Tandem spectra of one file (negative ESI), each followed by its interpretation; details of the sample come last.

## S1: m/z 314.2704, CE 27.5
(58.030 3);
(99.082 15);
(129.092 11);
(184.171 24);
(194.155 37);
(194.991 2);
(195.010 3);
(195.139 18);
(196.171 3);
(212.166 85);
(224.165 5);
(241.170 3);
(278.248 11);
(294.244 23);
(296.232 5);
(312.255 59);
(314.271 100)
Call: Fragments: 278.248 C18H32NO-, 212.166 C12H22NO2-, 184.171 C11H22NO-, 129.092 C7H13O2-, 99.082 C6H11O-. Ion C18H36NO3-, likely [M-H]- of C18H37NO3; structure open. Class: Fatty Acyls. Estimated probability 0.99.

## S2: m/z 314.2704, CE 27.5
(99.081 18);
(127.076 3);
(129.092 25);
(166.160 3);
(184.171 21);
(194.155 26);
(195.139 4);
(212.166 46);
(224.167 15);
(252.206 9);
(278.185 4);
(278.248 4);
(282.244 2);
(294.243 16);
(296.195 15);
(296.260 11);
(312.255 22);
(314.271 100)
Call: Ion C18H36NO3-, likely [M-H]- of C18H37NO3; structure open. Class: Fatty Acyls. Estimated probability 0.98.

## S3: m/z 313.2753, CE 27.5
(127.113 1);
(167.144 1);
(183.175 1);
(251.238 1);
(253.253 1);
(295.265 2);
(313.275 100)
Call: Main product ions: 295.265 C19H35O2-, 253.253 C17H33O-, 167.144 C11H19O-, 127.113 C8H15O-. Ion formula C19H37O3-; adduct and structure open. Estimated probability 0.99.

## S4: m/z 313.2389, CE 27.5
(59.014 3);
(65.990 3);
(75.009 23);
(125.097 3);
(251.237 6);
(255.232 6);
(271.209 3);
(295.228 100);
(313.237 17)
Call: Fragment formulas: 295.228 C18H31O3-, 75.009 C2H3O3-. Ion C18H33O4-, likely [M-H]- of C18H34O4; structure open. Estimated probability 0.87.

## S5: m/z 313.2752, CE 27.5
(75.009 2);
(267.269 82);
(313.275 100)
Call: Ion formula C19H37O3-; adduct and structure open. Class: Fatty Acyls. Estimated probability 0.99.

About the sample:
Study organism: Coptis chinensis
Instrument: Q Exactive
Study: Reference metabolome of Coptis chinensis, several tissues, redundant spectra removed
